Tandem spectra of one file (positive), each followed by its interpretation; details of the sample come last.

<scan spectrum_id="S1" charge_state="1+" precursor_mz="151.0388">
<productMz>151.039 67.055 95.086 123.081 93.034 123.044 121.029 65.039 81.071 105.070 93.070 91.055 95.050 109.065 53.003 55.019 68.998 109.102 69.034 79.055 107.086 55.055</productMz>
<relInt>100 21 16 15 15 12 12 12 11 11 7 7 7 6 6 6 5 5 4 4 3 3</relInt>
<annotation>"C8H7O3+ precursor" "C5H7+ (loss of C3O3)" "" "" "C6H5O+ (loss of C2H2O2)" "C7H7O2+ (loss of CO)" "C7H5O2+ (loss of CH2O)" "C5H5+ (loss of C3H2O3)" "" "" "" "" "C6H7O+ (loss of C2O2)" "" "C3HO+ (loss of C5H6O2)" "C3H3O+ (loss of C5H4O2)" "C3HO2+ (loss of C5H6O)" "" "C4H5O+ (loss of C4H2O2)" "C6H7+ (loss of C2O3)" "" ""</annotation>
</scan>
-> The ion is C8H7O3+. (p = 0.95). Energy setting: 27.5.

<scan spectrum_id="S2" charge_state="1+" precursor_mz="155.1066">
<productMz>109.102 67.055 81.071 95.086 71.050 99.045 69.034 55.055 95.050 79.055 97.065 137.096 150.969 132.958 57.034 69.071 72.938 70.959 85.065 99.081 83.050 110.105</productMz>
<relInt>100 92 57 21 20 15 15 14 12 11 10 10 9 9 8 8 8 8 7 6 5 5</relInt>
<annotation>"C8H13+ (loss of CH2O2)" "C5H7+ (loss of C4H8O2)" "C6H9+ (loss of C3H6O2)" "C7H11+ (loss of C2H4O2)" "C4H7O+ (loss of C5H8O)" "C5H7O2+ (loss of C4H8)" "C4H5O+ (loss of C5H10O)" "C4H7+" "C6H7O+ (loss of C3H8O)" "C6H7+ (loss of C3H8O2)" "C6H9O+ (loss of C3H6O)" "C9H13O+ (loss of H2O)" "" "" "C3H5O+ (loss of C6H10O)" "C5H9+ (loss of C4H6O2)" "" "" "C5H9O+ (loss of C4H6O)" "C6H11O+ (loss of C3H4O)" "C5H7O+ (loss of C4H8O)" ""</annotation>
</scan>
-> C9H15O2+; most likely C9H14O2 as [M+H]+. No structure assigned. (p = 0.81). Energy setting: 27.5.

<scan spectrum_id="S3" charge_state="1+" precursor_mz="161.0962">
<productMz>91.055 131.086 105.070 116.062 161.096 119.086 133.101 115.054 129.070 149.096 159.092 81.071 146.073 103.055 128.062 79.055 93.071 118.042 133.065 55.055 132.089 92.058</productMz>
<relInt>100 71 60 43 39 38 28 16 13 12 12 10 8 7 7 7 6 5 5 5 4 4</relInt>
<annotation>"C7H7+ (loss of C4H6O)" "C10H11+ (loss of CH2O)" "C8H9+ (loss of C3H4O)" "C9H8+•" "" "C9H11+ (loss of C2H2O)" "C10H13+ (loss of CO)" "C9H7+ (loss of C2H6O)" "C10H9+ (loss of CH4O)" "" "" "C6H9+ (loss of C5H4O)" "" "C8H7+ (loss of C3H6O)" "" "C6H7+ (loss of C5H6O)" "C7H9+ (loss of C4H4O)" "" "C9H9O+ (loss of C2H4)" "C4H7+" "" ""</annotation>
</scan>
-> The ion is C11H13O+. (p = 1.00). Energy setting: 27.5.
Possible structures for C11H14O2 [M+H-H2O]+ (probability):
  (2-methoxy-5-prop-2-enylphenyl)methanol, C=CCc1ccc(OC)c(CO)c1 0.08
  CC=Cc1ccc(CO)c(OC)c1 (in silico) 0.03
  not listed 0.89

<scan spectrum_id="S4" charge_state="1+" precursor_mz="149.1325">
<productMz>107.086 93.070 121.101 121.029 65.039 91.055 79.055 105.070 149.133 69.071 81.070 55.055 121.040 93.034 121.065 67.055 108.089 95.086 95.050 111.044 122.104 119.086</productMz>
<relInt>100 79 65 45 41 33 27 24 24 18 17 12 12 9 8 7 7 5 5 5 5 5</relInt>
<annotation>"C8H11+ (loss of C3H6)" "C7H9+ (loss of C4H8)" "C9H13+ (loss of C2H4)" "" "C5H5+ (loss of C6H12)" "C7H7+ (loss of C4H10)" "C6H7+ (loss of C5H10)" "C8H9+ (loss of C3H8)" "C11H17+ precursor" "C5H9+ (loss of C6H8)" "C6H9+ (loss of C5H8)" "C4H7+ (loss of C7H10)" "" "" "" "C5H7+ (loss of C6H10)" "" "C7H11+ (loss of C4H6)" "" "" "" "C9H11+ (loss of C2H6)"</annotation>
</scan>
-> The ion is C11H17+. (p = 1.00). Energy setting: 27.5.

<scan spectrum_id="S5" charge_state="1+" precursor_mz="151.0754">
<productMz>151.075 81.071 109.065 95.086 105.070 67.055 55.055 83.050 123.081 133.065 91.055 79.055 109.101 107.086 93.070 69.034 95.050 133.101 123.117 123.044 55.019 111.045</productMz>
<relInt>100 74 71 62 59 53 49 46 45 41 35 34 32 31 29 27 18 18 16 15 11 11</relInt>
<annotation>"C9H11O2+ precursor" "C6H9+ (loss of C3H2O2)" "C7H9O+ (loss of C2H2O)" "C7H11+ (loss of C2O2)" "C8H9+ (loss of CH2O2)" "C5H7+ (loss of C4H4O2)" "C4H7+ (loss of C5H4O2)" "C5H7O+ (loss of C4H4O)" "C8H11O+ (loss of CO)" "C9H9O+ (loss of H2O)" "C7H7+ (loss of C2H4O2)" "C6H7+ (loss of C3H4O2)" "" "C8H11+ (loss of CO2)" "C7H9+ (loss of C2H2O2)" "C4H5O+ (loss of C5H6O)" "C6H7O+ (loss of C3H4O)" "" "" "C7H7O2+ (loss of C2H4)" "C3H3O+ (loss of C6H8O)" "C6H7O2+ (loss of C3H4)"</annotation>
</scan>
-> The ion is C9H11O2+. (p = 1.00). Energy setting: 27.5.

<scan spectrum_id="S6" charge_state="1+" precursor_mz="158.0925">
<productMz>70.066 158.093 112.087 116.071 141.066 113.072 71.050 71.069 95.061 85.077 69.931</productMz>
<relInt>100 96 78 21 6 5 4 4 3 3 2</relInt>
<annotation>"C4H8N+ (loss of C2H4N2O2)" "C6H12N3O2+ precursor" "C5H10N3+ (loss of CH2O2)" "C5H10NO2+ (loss of CH2N2)" "C6H9N2O2+ (loss of NH3)" "C5H9N2O+ (loss of CH3NO)" "" "" "" "" ""</annotation>
</scan>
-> C6H12N3O2+; most likely C6H11N3O2 as [M+H]+. No structure assigned. Likely class: Carboxylic acids and derivatives. (p = 0.98). Energy setting: 27.5.
Possible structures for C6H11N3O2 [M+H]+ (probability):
  2-amino-5-(cyanoamino)pentanoic acid, N#CNCCCC(N)C(=O)O 0.30
  NC1=NCCCC(C(=O)O)N1 0.23
  2-amino-2-(propyliminomethylimino)acetic acid, CCCN=CN=C(N)C(=O)O 0.04
  not listed 0.43

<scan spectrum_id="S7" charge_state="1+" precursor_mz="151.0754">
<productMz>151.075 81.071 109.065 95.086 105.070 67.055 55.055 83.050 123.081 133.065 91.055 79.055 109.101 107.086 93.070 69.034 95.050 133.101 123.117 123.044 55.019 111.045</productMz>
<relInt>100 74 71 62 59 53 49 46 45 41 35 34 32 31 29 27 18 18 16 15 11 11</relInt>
<annotation>"C9H11O2+ precursor" "C6H9+ (loss of C3H2O2)" "C7H9O+ (loss of C2H2O)" "C7H11+ (loss of C2O2)" "C8H9+ (loss of CH2O2)" "C5H7+ (loss of C4H4O2)" "C4H7+ (loss of C5H4O2)" "C5H7O+ (loss of C4H4O)" "C8H11O+ (loss of CO)" "C9H9O+ (loss of H2O)" "C7H7+ (loss of C2H4O2)" "C6H7+ (loss of C3H4O2)" "" "C8H11+ (loss of CO2)" "C7H9+ (loss of C2H2O2)" "C4H5O+ (loss of C5H6O)" "C6H7O+ (loss of C3H4O)" "" "" "C7H7O2+ (loss of C2H4)" "C3H3O+ (loss of C6H8O)" "C6H7O2+ (loss of C3H4)"</annotation>
</scan>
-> The ion is C9H11O2+. (p = 1.00). Energy setting: 27.5.

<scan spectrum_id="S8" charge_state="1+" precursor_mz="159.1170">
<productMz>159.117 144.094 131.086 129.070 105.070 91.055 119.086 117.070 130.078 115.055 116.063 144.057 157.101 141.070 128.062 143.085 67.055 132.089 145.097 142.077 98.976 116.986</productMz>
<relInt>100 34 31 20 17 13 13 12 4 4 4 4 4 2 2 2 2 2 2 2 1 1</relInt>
<annotation>"C12H15+ precursor" "C11H12+•" "C10H11+ (loss of C2H4)" "C10H9+ (loss of C2H6)" "C8H9+ (loss of C4H6)" "C7H7+ (loss of C5H8)" "C9H11+ (loss of C3H4)" "C9H9+ (loss of C3H6)" "C10H10+•" "C9H7+ (loss of C3H8)" "C9H8+•" "" "" "" "" "C11H11+ (loss of CH4)" "C5H7+ (loss of C7H8)" "" "" "" "" ""</annotation>
</scan>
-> The ion is C12H15+. (p = 1.00). Energy setting: 27.5.

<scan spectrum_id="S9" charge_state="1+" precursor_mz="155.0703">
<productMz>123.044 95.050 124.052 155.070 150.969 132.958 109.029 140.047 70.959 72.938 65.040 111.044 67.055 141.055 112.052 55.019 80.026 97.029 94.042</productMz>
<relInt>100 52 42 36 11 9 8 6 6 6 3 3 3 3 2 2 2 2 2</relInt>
<annotation>"C7H7O2+ (loss of CH4O)" "C6H7O+ (loss of C2H4O2)" "C7H8O2+•" "C8H11O3+ precursor" "" "" "C6H5O2+ (loss of C2H6O)" "" "" "" "" "" "" "" "" "" "" "" ""</annotation>
</scan>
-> C8H11O3+; most likely C8H10O3 as [M+H]+. No structure assigned. Likely class: Phenols. (p = 0.94). Energy setting: 27.5.

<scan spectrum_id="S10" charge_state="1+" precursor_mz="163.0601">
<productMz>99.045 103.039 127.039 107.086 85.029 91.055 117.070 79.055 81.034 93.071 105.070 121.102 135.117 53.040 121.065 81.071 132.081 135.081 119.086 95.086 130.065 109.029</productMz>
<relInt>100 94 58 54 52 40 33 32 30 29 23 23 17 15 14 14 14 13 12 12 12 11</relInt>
<annotation>"C5H7O2+ (loss of CH2O2 + H2O)" "C4H7O3+ (loss of C2H4O2)" "C6H7O3+ (loss of 2 H2O)" "" "C4H5O2+ (loss of C2H6O3)" "" "" "" "C5H5O+ (loss of CH6O4)" "" "" "" "" "C4H5+" "" "" "" "" "" "" "" "C6H5O2+ (loss of 3 H2O)"</annotation>
</scan>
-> The ion is C6H11O5+. (p = 1.00). Energy setting: 27.5.

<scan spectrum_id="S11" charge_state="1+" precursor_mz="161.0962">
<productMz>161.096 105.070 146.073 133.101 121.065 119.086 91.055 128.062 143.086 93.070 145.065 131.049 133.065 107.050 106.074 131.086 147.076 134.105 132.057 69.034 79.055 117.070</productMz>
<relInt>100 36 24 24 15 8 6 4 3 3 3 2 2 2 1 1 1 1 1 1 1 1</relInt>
<annotation>"C11H13O+ precursor" "C8H9+ (loss of C3H4O)" "C10H10O+•" "C10H13+ (loss of CO)" "C8H9O+ (loss of C3H4)" "C9H11+ (loss of C2H2O)" "C7H7+ (loss of C4H6O)" "C10H8+•" "C11H11+ (loss of H2O)" "C7H9+ (loss of C4H4O)" "C10H9O+ (loss of CH4)" "C9H7O+ (loss of C2H6)" "C9H9O+ (loss of C2H4)" "C7H7O+ (loss of C4H6)" "" "C10H11+ (loss of CH2O)" "" "" "" "" "" ""</annotation>
</scan>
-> The ion is C11H13O+. (p = 1.00). Energy setting: 27.5.
Possible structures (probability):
  2,8-dimethyl-3,4-dihydro-2H-chromen-4-ol, Cc1cccc2c1OC(C)CC2O as [M+H-H2O]+ 0.04
  2,6-dimethyl-2H-chromene, Cc1ccc2c(c1)C=CC(C)O2 as [M+H]+ 0.03
  2,7-dimethyl-2H-chromene, Cc1ccc2c(c1)OC(C)C=C2 as [M+H]+ 0.03
  Cc1ccc2c(c1)C(O)C(C)CO2 as [M+H-H2O]+ (in silico) 0.03
  not listed 0.87

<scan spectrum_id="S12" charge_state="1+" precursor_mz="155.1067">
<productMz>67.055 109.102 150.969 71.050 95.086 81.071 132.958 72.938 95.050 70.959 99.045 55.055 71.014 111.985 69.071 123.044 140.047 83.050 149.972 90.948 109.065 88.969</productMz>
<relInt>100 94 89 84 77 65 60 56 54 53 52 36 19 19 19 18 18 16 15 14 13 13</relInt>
<annotation>"C5H7+ (loss of C4H8O2)" "C8H13+ (loss of CH2O2)" "" "C4H7O+ (loss of C5H8O)" "C7H11+ (loss of C2H4O2)" "C6H9+ (loss of C3H6O2)" "" "" "C6H7O+ (loss of C3H8O)" "" "C5H7O2+ (loss of C4H8)" "C4H7+" "C3H3O2+ (loss of C6H12)" "" "C5H9+ (loss of C4H6O2)" "" "" "C5H7O+ (loss of C4H8O)" "" "" "C7H9O+ (loss of C2H6O)" ""</annotation>
</scan>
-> The ion is C9H15O2+. (p = 1.00). Energy setting: 27.5.

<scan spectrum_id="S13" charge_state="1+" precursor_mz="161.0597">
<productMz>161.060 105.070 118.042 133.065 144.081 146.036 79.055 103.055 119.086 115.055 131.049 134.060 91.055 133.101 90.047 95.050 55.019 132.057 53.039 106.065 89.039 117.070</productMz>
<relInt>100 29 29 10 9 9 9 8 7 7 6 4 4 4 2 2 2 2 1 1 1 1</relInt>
<annotation>"C10H9O2+ precursor" "C8H9+ (loss of C2O2)" "C8H6O+•" "C9H9O+ (loss of CO)" "" "C9H6O2+•" "C6H7+ (loss of C4H2O2)" "C8H7+ (loss of C2H2O2)" "" "C9H7+ (loss of CH2O2)" "C9H7O+ (loss of CH2O)" "" "C7H7+ (loss of C3H2O2)" "" "" "C6H7O+ (loss of C4H2O)" "C3H3O+" "" "C4H5+" "" "C7H5+ (loss of C3H4O2)" "C9H9+ (loss of CO2)"</annotation>
</scan>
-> The ion is C10H9O2+. (p = 1.00). Energy setting: 27.5.

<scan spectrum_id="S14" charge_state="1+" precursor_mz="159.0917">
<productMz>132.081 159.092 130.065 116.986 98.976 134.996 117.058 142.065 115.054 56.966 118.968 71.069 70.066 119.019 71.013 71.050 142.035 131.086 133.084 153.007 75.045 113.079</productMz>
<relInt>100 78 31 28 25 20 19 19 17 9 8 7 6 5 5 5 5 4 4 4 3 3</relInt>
<annotation>"C9H10N+ (loss of HCN)" "C10H11N2+ precursor" "C9H8N+ (loss of CH3N)" "" "" "" "C8H7N+•" "C10H8N+ (loss of NH3)" "C9H7+ (loss of CH4N2)" "" "" "" "C4H8N+ (loss of C6H3N)" "" "" "" "" "" "" "" "" ""</annotation>
</scan>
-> The ion is C10H11N2+. (p = 1.00). Energy setting: 27.5.

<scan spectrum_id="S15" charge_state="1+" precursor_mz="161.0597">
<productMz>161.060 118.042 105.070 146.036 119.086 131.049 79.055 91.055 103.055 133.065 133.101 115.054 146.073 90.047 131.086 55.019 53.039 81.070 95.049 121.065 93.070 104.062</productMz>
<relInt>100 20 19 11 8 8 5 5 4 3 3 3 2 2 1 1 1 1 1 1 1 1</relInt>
<annotation>"C10H9O2+ precursor" "C8H6O+•" "C8H9+ (loss of C2O2)" "C9H6O2+•" "" "C9H7O+ (loss of CH2O)" "C6H7+ (loss of C4H2O2)" "C7H7+ (loss of C3H2O2)" "C8H7+ (loss of C2H2O2)" "C9H9O+ (loss of CO)" "" "C9H7+ (loss of CH2O2)" "" "" "" "C3H3O+" "C4H5+" "" "C6H7O+ (loss of C4H2O)" "" "" ""</annotation>
</scan>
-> The ion is C10H9O2+. (p = 1.00). Energy setting: 27.5.

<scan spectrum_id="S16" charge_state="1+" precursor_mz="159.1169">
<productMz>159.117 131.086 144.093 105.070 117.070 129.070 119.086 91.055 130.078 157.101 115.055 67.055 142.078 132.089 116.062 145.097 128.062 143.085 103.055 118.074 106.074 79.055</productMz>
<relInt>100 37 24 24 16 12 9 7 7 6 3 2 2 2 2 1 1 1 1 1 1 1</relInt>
<annotation>"C12H15+ precursor" "C10H11+ (loss of C2H4)" "C11H12+•" "C8H9+ (loss of C4H6)" "C9H9+ (loss of C3H6)" "C10H9+ (loss of C2H6)" "C9H11+ (loss of C3H4)" "C7H7+ (loss of C5H8)" "C10H10+•" "" "C9H7+ (loss of C3H8)" "C5H7+ (loss of C7H8)" "" "" "" "" "" "" "" "" "" ""</annotation>
</scan>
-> The ion is C12H15+. (p = 1.00). Energy setting: 27.5.

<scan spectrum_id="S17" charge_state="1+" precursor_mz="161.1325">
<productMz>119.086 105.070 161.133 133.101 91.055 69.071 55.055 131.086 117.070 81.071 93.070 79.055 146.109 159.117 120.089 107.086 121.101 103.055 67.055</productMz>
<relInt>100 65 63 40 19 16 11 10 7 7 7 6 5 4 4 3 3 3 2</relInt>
<annotation>"C9H11+ (loss of C3H6)" "C8H9+ (loss of C4H8)" "C12H17+ precursor" "C10H13+ (loss of C2H4)" "C7H7+ (loss of C5H10)" "C5H9+ (loss of C7H8)" "C4H7+" "C10H11+ (loss of C2H6)" "C9H9+ (loss of C3H8)" "C6H9+ (loss of C6H8)" "C7H9+ (loss of C5H8)" "C6H7+ (loss of C6H10)" "" "" "" "" "" "" ""</annotation>
</scan>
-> The ion is C12H17+. (p = 0.99). Energy setting: 27.5.

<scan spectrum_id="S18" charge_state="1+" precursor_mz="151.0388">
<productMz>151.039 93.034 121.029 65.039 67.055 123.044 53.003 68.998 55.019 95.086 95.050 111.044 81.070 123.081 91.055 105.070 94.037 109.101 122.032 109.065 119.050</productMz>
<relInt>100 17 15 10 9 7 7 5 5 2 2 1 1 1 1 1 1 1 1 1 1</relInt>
<annotation>"C8H7O3+ precursor" "C6H5O+ (loss of C2H2O2)" "C7H5O2+ (loss of CH2O)" "C5H5+ (loss of C3H2O3)" "C5H7+ (loss of C3O3)" "C7H7O2+ (loss of CO)" "C3HO+ (loss of C5H6O2)" "C3HO2+ (loss of C5H6O)" "C3H3O+ (loss of C5H4O2)" "" "C6H7O+ (loss of C2O2)" "" "" "" "" "" "" "" "" "" ""</annotation>
</scan>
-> The ion is C8H7O3+. (p = 1.00). Energy setting: 27.5.

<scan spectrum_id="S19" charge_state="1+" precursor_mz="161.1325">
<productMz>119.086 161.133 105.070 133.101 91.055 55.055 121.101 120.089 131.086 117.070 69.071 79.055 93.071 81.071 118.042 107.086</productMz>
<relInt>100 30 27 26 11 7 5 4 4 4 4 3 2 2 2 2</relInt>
<annotation>"C9H11+ (loss of C3H6)" "C12H17+ precursor" "C8H9+ (loss of C4H8)" "C10H13+ (loss of C2H4)" "C7H7+ (loss of C5H10)" "C4H7+" "C9H13+ (loss of C3H4)" "" "C10H11+ (loss of C2H6)" "" "" "" "" "" "" ""</annotation>
</scan>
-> The ion is C12H17+. (p = 1.00). Energy setting: 27.5.

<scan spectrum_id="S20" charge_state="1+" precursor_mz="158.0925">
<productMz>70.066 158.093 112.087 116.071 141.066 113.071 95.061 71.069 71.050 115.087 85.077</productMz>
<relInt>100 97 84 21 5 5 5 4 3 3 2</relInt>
<annotation>"C4H8N+ (loss of C2H4N2O2)" "C6H12N3O2+ precursor" "C5H10N3+ (loss of CH2O2)" "C5H10NO2+ (loss of CH2N2)" "C6H9N2O2+ (loss of NH3)" "C5H9N2O+ (loss of CH3NO)" "C5H7N2+ (loss of CH5NO2)" "" "" "" ""</annotation>
</scan>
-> C6H12N3O2+; most likely C6H11N3O2 as [M+H]+. No structure assigned. Likely class: Carboxylic acids and derivatives. (p = 0.98). Energy setting: 27.5.
Possible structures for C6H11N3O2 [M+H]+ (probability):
  2-amino-5-(cyanoamino)pentanoic acid, N#CNCCCC(N)C(=O)O 0.30
  NC1=NCCCC(C(=O)O)N1 0.23
  2-amino-2-(propyliminomethylimino)acetic acid, CCCN=CN=C(N)C(=O)O 0.04
  not listed 0.43

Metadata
Organism listed for the study: Schisandra chinensis
Acquired on: Q Exactive
Data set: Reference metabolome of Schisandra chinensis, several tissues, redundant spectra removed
